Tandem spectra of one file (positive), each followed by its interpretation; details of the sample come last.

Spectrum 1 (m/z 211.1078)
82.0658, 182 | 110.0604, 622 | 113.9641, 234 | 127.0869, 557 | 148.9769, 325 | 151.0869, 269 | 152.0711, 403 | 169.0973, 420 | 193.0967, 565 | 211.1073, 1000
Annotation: Ion formula C10H15N2O3+; adduct and structure open. Confidence 0.98. Retention 1.2 min.
Fragment ions: 82.0658: C5H8N+; 110.0604: C6H8NO+; 127.0869: C6H11N2O+ (C4H4O2 lost); 151.0869: C8H11N2O+ (C2H4O2 lost); 152.0711: C8H10NO2+ (C2H5NO lost); 169.0973: C8H13N2O2+ (C2H2O lost); 193.0967: C10H13N2O2+ (H2O lost); 211.1073: C10H15N2O3+ precursor

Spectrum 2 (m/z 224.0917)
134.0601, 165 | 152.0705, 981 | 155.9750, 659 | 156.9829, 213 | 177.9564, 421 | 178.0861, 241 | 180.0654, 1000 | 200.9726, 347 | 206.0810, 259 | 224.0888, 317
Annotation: Ion formula C11H14NO4+; adduct and structure open. Confidence 0.98. Retention 1.4 min.
Fragment ions: 134.0601: C8H8NO+ (C3H6O3 lost); 152.0705: C8H10NO2+ (C3H4O2 lost); 178.0861: C10H12NO2+ (CH2O2 lost); 180.0654: C9H10NO3+ (C2H4O lost); 206.0810: C11H12NO3+ (H2O lost)

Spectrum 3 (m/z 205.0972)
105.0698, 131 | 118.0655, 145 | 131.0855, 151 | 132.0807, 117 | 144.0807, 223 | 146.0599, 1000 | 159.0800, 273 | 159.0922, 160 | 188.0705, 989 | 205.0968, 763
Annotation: C11H12N2O2, [M+H]+: Tryptophan or an isomer (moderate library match). NC(Cc1c[nH]c2ccccc12)C(=O)O The isomer O=C(O)CNCc1c[nH]c2ccccc12 fits about as well. Class: Organoheterocyclic compounds / Indoles and derivatives. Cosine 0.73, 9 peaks. Retention 1.8 min.
Fragment ions: 118.0655: C8H8N+ (C3H5NO2 lost); 132.0807: C9H10N+ (C2H3NO2 lost); 144.0807: C10H10N+ (CH3NO2 lost); 146.0599: C9H8NO+ (C2H5NO lost); 159.0922: C10H11N2+ (CH2O2 lost); 188.0705: C11H10NO2+ (NH3 lost); 205.0968: C11H13N2O2+ precursor

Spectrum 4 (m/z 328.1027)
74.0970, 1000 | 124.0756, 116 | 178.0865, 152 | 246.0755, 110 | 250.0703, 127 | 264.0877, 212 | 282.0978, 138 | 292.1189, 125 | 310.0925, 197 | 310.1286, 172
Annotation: Ion C14H18NO8+, likely [M+H]+ of C14H17NO8; structure open. Confidence 0.94. Retention 1.9 min.
Fragment ions: 74.0970: C4H12N+; 124.0756: C7H10NO+; 178.0865: C10H12NO2+; 264.0877: C13H14NO5+ (CH2O2 + H2O lost); 282.0978: C13H16NO6+ (CH2O2 lost); 310.0925: C14H16NO7+ (H2O lost)
Candidates for C14H17NO8 [M+H]+, with the chance of each: 0.16 Acetaminophen glucuronide, CC(=O)Nc1ccc(OC2OC(C(=O)O)C(O)C(O)C2O)cc1; 0.84 other

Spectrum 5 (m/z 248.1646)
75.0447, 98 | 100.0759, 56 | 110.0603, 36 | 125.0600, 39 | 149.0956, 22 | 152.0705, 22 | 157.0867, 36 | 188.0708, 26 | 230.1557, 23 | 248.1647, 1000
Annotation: Ion formula C15H22NO2+; adduct and structure open. Confidence 1.00. Retention 2.0 min.
Fragment ions: 75.0447: C3H7O2+; 100.0759: C5H10NO+; 110.0603: C6H8NO+; 125.0600: C7H9O2+; 149.0956: C10H13O+ (C5H9NO lost); 152.0705: C8H10NO2+ (C7H12 lost); 248.1647: C15H22NO2+ precursor

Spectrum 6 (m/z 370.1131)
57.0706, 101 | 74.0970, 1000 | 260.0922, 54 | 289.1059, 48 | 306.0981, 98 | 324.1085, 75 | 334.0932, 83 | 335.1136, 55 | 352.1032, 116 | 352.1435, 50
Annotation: Tentative composition C16H20NO9+. Confidence 0.79. Retention 2.3 min.
Fragment ions: 57.0706: C4H9+; 74.0970: C4H12N+; 260.0922: C14H14NO4+; 306.0981: C15H16NO6+ (CH2O2 + H2O lost); 324.1085: C15H18NO7+ (CH2O2 lost); 334.0932: C16H16NO7+ (2 H2O lost); 352.1032: C16H18NO8+ (H2O lost)

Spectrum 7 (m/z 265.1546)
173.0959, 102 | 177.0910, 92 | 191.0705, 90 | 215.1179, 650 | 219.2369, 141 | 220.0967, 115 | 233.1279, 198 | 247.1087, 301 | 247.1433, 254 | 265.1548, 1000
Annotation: Ion formula C14H21N2O3+; adduct and structure open. Confidence 0.98. Retention 2.3 min.
Fragment ions: 173.0959: C12H13O+ (C2H8N2O2 lost); 177.0910: C11H13O2+ (C3H8N2O lost); 191.0705: C11H11O3+ (C3H10N2 lost); 215.1179: C13H15N2O+ (CH6O2 lost); 220.0967: C12H14NO3+ (C2H7N lost); 265.1548: C14H21N2O3+ precursor

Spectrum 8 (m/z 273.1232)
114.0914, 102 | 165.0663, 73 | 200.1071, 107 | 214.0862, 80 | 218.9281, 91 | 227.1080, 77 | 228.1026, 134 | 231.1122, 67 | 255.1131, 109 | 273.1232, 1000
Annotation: Tentative composition C15H17N2O3+. Confidence 0.86. Retention 2.6 min.
Fragment ions: 114.0914: C6H12NO+; 165.0663: C8H9N2O2+; 200.1071: C13H14NO+ (C2H3NO2 lost); 214.0862: C13H12NO2+ (C2H5NO lost); 228.1026: C14H14NO2+ (CH3NO lost); 255.1131: C15H15N2O2+ (H2O lost); 273.1232: C15H17N2O3+ precursor

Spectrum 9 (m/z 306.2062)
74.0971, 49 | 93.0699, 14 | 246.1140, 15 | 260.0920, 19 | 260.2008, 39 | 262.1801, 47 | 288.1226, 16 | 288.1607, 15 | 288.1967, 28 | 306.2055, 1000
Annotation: Ion formula C18H28NO3+; adduct and structure open. Confidence 0.98. Retention 2.7 min.
Fragment ions: 74.0971: C4H12N+; 93.0699: C7H9+; 260.2008: C17H26NO+ (CH2O2 lost); 262.1801: C16H24NO2+ (C2H4O lost); 288.1967: C18H26NO2+ (H2O lost); 306.2055: C18H28NO3+ precursor

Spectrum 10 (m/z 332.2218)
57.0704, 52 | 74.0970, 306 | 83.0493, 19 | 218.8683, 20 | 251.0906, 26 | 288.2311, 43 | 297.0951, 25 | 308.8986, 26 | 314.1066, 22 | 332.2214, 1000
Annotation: Ion formula C20H30NO3+; adduct and structure open. Confidence 0.98. Retention 2.8 min.
Fragment ions: 57.0704: C4H9+; 74.0970: C4H12N+; 83.0493: C5H7O+; 332.2214: C20H30NO3+ precursor

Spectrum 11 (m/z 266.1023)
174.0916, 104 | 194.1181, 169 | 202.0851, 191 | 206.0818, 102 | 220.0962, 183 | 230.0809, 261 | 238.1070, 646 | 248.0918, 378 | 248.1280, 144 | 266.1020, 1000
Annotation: Ion formula C13H16NO5+; adduct and structure open. Confidence 0.99. Retention 2.8 min.
Fragment ions: 174.0916: C11H12NO+ (C2H4O4 lost); 194.1181: C11H16NO2+ (C2O3 lost); 206.0818: C11H12NO3+ (C2H4O2 lost); 230.0809: C13H12NO3+ (2 H2O lost); 238.1070: C12H16NO4+ (CO lost); 248.0918: C13H14NO4+ (H2O lost); 266.1020: C13H16NO5+ precursor

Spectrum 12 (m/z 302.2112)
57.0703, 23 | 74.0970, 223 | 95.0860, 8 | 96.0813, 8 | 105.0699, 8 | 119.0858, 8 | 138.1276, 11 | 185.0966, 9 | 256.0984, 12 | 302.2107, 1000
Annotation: Ion formula C19H28NO2+; adduct and structure open. Confidence 0.97. Retention 3.0 min.
Fragment ions: 57.0703: C4H9+; 74.0970: C4H12N+; 138.1276: C9H16N+; 302.2107: C19H28NO2+ precursor

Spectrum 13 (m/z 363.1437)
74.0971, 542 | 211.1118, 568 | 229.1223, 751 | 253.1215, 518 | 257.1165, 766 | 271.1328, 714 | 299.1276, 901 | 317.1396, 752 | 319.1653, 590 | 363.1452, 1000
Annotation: Ion C19H23O7+, likely [M+H]+ of C19H22O7; structure open. Confidence 0.90. Retention 4.1 min.
Fragment ions: 211.1118: C15H15O+; 229.1223: C15H17O2+; 271.1328: C17H19O3+ (C2H4O4 lost); 299.1276: C18H19O4+ (CH2O2 + H2O lost); 317.1396: C18H21O5+ (CH2O2 lost); 363.1452: C19H23O7+ precursor
Candidates for C19H22O7 [M+H]+, with the chance of each: 0.12 Nagilactone C, CC(C)c1oc(=O)cc2c1C(O)C1OC(=O)C3(C)C(O)C4OC4C2(C)C13; 0.88 other

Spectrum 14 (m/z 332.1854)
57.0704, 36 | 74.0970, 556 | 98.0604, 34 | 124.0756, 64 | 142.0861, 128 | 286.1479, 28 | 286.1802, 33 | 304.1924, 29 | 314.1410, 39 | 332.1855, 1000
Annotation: Ion formula C19H26NO4+; adduct and structure open. Confidence 0.98. Retention 4.3 min.
Fragment ions: 57.0704: C4H9+; 74.0970: C4H12N+; 98.0604: C5H8NO+; 124.0756: C7H10NO+; 142.0861: C7H12NO2+; 286.1802: C18H24NO2+ (CH2O2 lost); 304.1924: C18H26NO3+ (CO lost); 332.1855: C19H26NO4+ precursor

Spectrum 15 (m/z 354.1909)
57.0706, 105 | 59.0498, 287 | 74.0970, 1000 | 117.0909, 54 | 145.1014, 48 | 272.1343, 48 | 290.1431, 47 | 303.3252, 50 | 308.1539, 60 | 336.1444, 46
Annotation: Ion formula C18H28NO6+; adduct and structure open. Confidence 0.97. Retention 4.6 min.
Fragment ions: 57.0706: C4H9+; 59.0498: C3H7O+; 117.0909: C6H13O2+; 145.1014: C11H13+

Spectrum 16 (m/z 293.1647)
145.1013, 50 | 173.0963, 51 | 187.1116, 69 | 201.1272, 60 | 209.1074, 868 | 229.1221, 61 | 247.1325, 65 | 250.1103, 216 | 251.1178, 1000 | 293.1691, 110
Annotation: Tentative composition C19H21N2O+. Confidence 0.90. Retention 4.9 min.
Fragment ions: 145.1013: C11H13+; 173.0963: C12H13O+; 187.1116: C13H15O+; 201.1272: C14H17O+ (C5H4N2 lost); 209.1074: C14H13N2+ (C5H8O lost); 250.1103: C16H14N2O+•; 251.1178: C16H15N2O+ (C3H6 lost)

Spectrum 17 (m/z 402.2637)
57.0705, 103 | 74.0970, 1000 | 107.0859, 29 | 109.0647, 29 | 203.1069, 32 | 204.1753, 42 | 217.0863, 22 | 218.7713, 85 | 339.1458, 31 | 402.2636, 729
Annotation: Tentative composition C24H36NO4+. Confidence 0.68. Retention 5.1 min.
Fragment ions: 57.0705: C4H9+; 74.0970: C4H12N+; 204.1753: C14H22N+; 402.2636: C24H36NO4+ precursor

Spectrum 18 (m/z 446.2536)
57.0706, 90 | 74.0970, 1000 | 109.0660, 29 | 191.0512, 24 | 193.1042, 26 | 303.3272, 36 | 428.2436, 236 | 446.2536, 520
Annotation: Level 4: C25H35NO6 | [M+H]+. Retention 5.3 min.
Fragment ions: 57.0706: C4H9+; 74.0970: C4H12N+; 428.2436: C25H34NO5+ (H2O lost); 446.2536: C25H36NO6+ precursor

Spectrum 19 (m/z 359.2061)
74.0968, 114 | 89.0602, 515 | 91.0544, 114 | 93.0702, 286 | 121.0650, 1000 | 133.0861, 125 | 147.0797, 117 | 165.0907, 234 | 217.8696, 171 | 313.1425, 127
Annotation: Ion C18H31O7+, likely [M+H]+ of C18H30O7; structure open. Confidence 0.95. Retention 5.9 min.
Fragment ions: 89.0602: C4H9O2+; 91.0544: C7H7+; 93.0702: C7H9+; 121.0650: C8H9O+; 133.0861: C6H13O3+; 165.0907: C10H13O2+
Candidates for C18H30O7 [M+H]+, with the chance of each: 0.44 OCCOCCOCCOCCOCCOCCOc1ccccc1; 0.56 other

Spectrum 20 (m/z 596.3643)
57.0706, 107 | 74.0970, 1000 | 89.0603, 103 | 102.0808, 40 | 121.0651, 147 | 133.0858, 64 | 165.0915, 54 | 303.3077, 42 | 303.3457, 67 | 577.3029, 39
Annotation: Ion formula C28H54NO12+; adduct and structure open. Confidence 0.95. Retention 6.5 min.
Fragment ions: 57.0706: C4H9+; 89.0603: C4H9O2+; 121.0651: C8H9O+; 133.0858: C6H13O3+; 165.0915: C10H13O2+

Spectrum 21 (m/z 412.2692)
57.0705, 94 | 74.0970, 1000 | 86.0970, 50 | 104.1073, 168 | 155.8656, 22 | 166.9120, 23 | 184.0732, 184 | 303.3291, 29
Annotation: Ion formula C22H38NO6+; adduct and structure open. This ion alone may not settle the call. Confidence 0.94. Retention 6.8 min.
Fragment ions: 57.0705: C4H9+; 74.0970: C4H12N+; 86.0970: C5H12N+; 104.1073: C5H14NO+; 184.0732: C9H12O4+•

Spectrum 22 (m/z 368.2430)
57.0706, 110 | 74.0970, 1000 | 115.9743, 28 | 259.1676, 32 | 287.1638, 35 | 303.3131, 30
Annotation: Ion formula C20H34NO5+; adduct and structure open. Confidence 0.98. Retention 6.8 min.
Fragment ions: 57.0706: C4H9+; 74.0970: C4H12N+

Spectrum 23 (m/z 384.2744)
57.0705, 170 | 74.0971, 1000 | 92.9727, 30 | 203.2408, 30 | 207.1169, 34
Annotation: Ion formula C21H38NO5+; adduct and structure open. Confidence 0.97. Retention 8.6 min.
Fragment ions: 57.0705: C4H9+; 74.0971: C4H12N+

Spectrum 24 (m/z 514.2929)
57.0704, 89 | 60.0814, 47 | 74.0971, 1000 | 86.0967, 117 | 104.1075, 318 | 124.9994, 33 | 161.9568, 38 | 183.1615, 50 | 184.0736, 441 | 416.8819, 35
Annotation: Fragments are those of a lysophosphatidylcholine. Mass fits LPC 18:5, C26H44NO7P, as [M+H]+. Retention 8.8 min.
Fragment ions: 57.0704: C4H9+; 60.0814: C3H10N+; 74.0971: C4H12N+; 86.0967: C5H12N+; 104.1075: C5H14NO+; 184.0736: C5H15NO4P+

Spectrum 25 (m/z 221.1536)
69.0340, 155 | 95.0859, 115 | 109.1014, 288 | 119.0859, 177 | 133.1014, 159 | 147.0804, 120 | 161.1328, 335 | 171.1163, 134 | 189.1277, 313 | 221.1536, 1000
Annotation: Ion formula C14H21O2+; adduct and structure open. Confidence 1.00. Retention 8.9 min.
Fragment ions: 69.0340: C4H5O+; 95.0859: C7H11+; 109.1014: C8H13+; 119.0859: C9H11+; 133.1014: C10H13+ (C4H8O2 lost); 147.0804: C10H11O+ (C4H10O lost); 161.1328: C12H17+ (C2H4O2 lost); 171.1163: C13H15+ (CH6O2 lost); 189.1277: C13H17O+ (CH4O lost); 221.1536: C14H21O2+ precursor

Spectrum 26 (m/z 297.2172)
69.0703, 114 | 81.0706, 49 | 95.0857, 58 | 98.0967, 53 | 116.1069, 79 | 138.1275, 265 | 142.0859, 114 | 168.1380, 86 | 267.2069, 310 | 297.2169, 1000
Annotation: Ion formula C16H29N2O3+; adduct and structure open. Confidence 0.95. Retention 9.1 min.
Fragment ions: 69.0703: C5H9+; 81.0706: C6H9+; 95.0857: C7H11+; 98.0967: C6H12N+; 116.1069: C6H14NO+; 138.1275: C9H16N+; 142.0859: C7H12NO2+; 168.1380: C10H18NO+; 267.2069: C15H27N2O2+ (CH2O lost); 297.2169: C16H29N2O3+ precursor

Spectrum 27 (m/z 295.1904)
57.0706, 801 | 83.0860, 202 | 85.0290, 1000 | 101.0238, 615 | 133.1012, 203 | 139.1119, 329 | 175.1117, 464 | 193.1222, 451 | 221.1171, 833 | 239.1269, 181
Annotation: Ion formula C17H27O4+; adduct and structure open. Confidence 1.00. Retention 9.2 min.
Fragment ions: 57.0706: C4H9+; 83.0860: C6H11+; 85.0290: C4H5O2+; 101.0238: C4H5O3+; 133.1012: C10H13+; 139.1119: C9H15O+; 175.1117: C12H15O+; 193.1222: C12H17O2+; 221.1171: C13H17O3+ (C4H10O lost)

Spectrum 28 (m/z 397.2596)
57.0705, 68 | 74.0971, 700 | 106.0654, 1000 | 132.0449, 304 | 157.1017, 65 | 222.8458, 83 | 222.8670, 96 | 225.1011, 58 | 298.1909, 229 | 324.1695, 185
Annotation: Ion C23H33N4O2+, likely [M+H]+ of C23H32N4O2; structure open. Likely class: Benzene and substituted derivatives. Confidence 0.95. Retention 9.3 min.
Fragment ions: 57.0705: C4H9+; 74.0971: C4H12N+; 106.0654: C7H8N+; 132.0449: C8H6NO+; 157.1017: C12H13+
Candidates for C23H32N4O2 [M+H]+, with the chance of each: 0.52 CCCCNC(=O)Nc1ccc(Cc2ccc(NC(=O)NCCCC)cc2)cc1; 0.13 CC(C)CNC(=O)Nc1ccc(Cc2ccc(NC(=O)NCC(C)C)cc2)cc1; 0.35 other

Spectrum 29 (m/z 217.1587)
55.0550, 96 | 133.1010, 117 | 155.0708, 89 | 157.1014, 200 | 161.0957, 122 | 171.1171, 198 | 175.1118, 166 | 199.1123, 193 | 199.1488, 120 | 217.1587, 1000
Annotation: Ion formula C15H21O+; adduct and structure open. Confidence 0.99. Retention 9.5 min.
Fragment ions: 55.0550: C4H7+; 133.1010: C10H13+ (C5H8O lost); 157.1014: C12H13+ (C3H8O lost); 161.0957: C11H13O+ (C4H8 lost); 171.1171: C13H15+ (C2H6O lost); 175.1118: C12H15O+ (C3H6 lost); 199.1488: C15H19+ (H2O lost); 217.1587: C15H21O+ precursor
Candidates for C15H22O2 [M+H-H2O]+, with the chance of each: 0.19 9-phenyl nonanoic acid, O=C(O)CCCCCCCCc1ccccc1; 0.03 8-(4-methylphenyl)octanoic acid, Cc1ccc(CCCCCCCC(=O)O)cc1; 0.78 other

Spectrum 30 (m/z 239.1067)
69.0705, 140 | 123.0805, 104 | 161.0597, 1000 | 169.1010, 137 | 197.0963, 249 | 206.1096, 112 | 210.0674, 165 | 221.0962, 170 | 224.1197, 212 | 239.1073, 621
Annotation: Ion formula C16H15O2+; adduct and structure open. Confidence 1.00. Retention 9.6 min.
Fragment ions: 69.0705: C5H9+; 123.0805: C8H11O+; 161.0597: C10H9O2+ (C6H6 lost); 169.1010: C13H13+ (C3H2O2 lost); 197.0963: C14H13O+ (C2H2O lost); 210.0674: C14H10O2+•; 221.0962: C16H13O+ (H2O lost); 239.1073: C16H15O2+ precursor

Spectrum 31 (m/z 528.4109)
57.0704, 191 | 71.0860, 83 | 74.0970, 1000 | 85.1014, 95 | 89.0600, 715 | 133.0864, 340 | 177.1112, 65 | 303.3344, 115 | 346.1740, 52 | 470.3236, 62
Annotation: Ion formula C26H58NO9+; adduct and structure open. Likely class: Organooxygen compounds. Confidence 0.96. Retention 9.9 min.
Fragment ions: 57.0704: C4H9+; 71.0860: C5H11+; 85.1014: C6H13+; 89.0600: C4H9O2+; 133.0864: C6H13O3+

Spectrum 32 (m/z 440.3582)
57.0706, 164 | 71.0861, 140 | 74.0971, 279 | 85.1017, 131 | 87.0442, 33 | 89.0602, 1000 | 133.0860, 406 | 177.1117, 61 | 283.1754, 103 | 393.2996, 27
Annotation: Ion formula C22H50NO7+; adduct and structure open. Likely class: Organooxygen compounds. Confidence 1.00. Retention 9.9 min.
Fragment ions: 57.0706: C4H9+; 71.0861: C5H11+; 85.1017: C6H13+; 89.0602: C4H9O2+; 133.0860: C6H13O3+; 177.1117: C8H17O4+; 283.1754: C12H27O7+

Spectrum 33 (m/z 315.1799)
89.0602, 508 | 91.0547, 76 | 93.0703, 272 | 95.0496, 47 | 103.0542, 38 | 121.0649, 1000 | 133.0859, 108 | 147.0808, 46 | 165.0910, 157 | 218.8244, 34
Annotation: Ion formula C16H27O6+; adduct and structure open. Likely class: Phenol ethers. May be an in-source fragment. Confidence 1.00. Retention 10.1 min.
Fragment ions: 89.0602: C4H9O2+; 91.0547: C7H7+; 93.0703: C7H9+; 95.0496: C6H7O+; 121.0649: C8H9O+; 133.0859: C6H13O3+; 147.0808: C10H11O+; 165.0910: C10H13O2+

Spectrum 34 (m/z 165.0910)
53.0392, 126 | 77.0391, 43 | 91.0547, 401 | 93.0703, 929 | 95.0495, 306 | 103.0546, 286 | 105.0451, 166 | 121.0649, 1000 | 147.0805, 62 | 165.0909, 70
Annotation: Ion formula C10H13O2+; adduct and structure open. Confidence 1.00. Retention 10.1 min.
Fragment ions: 53.0392: C4H5+; 77.0391: C6H5+ (C4H8O2 lost); 91.0547: C7H7+ (C3H6O2 lost); 93.0703: C7H9+ (C3H4O2 lost); 95.0495: C6H7O+ (C4H6O lost); 103.0546: C8H7+ (C2H6O2 lost); 121.0649: C8H9O+ (C2H4O lost); 147.0805: C10H11O+ (H2O lost); 165.0909: C10H13O2+ precursor

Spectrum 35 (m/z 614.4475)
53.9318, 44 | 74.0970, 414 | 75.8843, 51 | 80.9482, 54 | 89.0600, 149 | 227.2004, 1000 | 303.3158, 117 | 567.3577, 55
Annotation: Ion formula C30H64NO11+; adduct and structure open. Likely class: Fatty Acyls. Confidence 1.00. Retention 10.2 min.
Fragment ions: 89.0600: C4H9O2+; 227.2004: C14H27O2+

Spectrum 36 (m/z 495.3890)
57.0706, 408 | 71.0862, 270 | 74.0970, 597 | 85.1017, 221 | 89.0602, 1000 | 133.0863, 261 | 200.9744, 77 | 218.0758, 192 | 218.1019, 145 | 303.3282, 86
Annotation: Ion C26H55O8+, likely [M+H]+ of C26H54O8; structure open. Likely class: Organooxygen compounds. Confidence 0.92. Retention 10.5 min.
Fragment ions: 57.0706: C4H9+; 71.0862: C5H11+; 85.1017: C6H13+; 89.0602: C4H9O2+; 133.0863: C6H13O3+
Candidates for C26H54O8 [M+H]+, with the chance of each: 0.48 Dodecylheptaglycol, CCCCCCCCCCCCOCCOCCOCCOCCOCCOCCOCCO; 0.52 other

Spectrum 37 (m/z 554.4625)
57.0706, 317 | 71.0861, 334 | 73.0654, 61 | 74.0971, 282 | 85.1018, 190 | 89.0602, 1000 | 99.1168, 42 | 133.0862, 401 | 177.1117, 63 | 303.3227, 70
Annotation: Ion formula C29H64NO8+; adduct and structure open. Likely class: Organooxygen compounds. Confidence 1.00. Retention 11.1 min.
Fragment ions: 57.0706: C4H9+; 71.0861: C5H11+; 73.0654: C4H9O+; 85.1018: C6H13+; 99.1168: C7H15+

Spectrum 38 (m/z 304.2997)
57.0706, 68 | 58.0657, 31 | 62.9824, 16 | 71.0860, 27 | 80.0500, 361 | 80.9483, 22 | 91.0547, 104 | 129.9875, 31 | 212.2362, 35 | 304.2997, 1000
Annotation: Cetylpyridinium, CCCCCCCCCCCCCCCC[n+]1ccccc1 or a close isomer (C21H38N, [M]+). Likely class: Pyridines and derivatives. Confidence 0.91. Retention 11.8 min.
Fragment ions: 57.0706: C4H9+; 58.0657: C3H8N+; 71.0860: C5H11+; 80.0500: C5H6N+; 91.0547: C7H7+; 304.2997: C21H38N+ precursor
Candidates for C21H38N [M]+, with the chance of each: 0.91 Cetylpyridinium, CCCCCCCCCCCCCCCC[n+]1ccccc1; 0.09 other

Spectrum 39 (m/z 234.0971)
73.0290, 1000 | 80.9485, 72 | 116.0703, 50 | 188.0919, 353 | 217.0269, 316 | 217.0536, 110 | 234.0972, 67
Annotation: Ion formula C9H16NO6+; adduct and structure open. Likely class: Carboxylic acids and derivatives. Confidence 0.99. Retention 12.9 min.
Fragment ions: 73.0290: C3H5O2+; 116.0703: C5H10NO2+; 188.0919: C8H14NO4+ (CH2O2 lost); 234.0972: C9H16NO6+ precursor
Candidates for C9H15NO6 [M+H]+, with the chance of each: 0.42 2-[bis(2-formyloxyethyl)amino]ethyl formate, O=COCCN(CCOC=O)CCOC=O; 0.05 3-[bis(2-formyloxyethyl)amino]propanoic acid, O=COCCN(CCOC=O)CCC(=O)O; 0.04 3-[bis(2-carboxyethyl)amino]propanoic acid, O=C(O)CCN(CCC(=O)O)CCC(=O)O; 0.49 other

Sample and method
Source given for the study: environmental samples
Mass spectrometer: Q Exactive
Sample metadata: method: LC-MS/MS positive mode, Q Exactive; material: seawater dissolved organic matter (PPL extract); setting: shipboard incubation experiment
Project: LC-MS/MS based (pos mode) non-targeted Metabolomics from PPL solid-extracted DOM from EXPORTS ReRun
Keywords: dom, EXPORTS, Marine Metabolomics
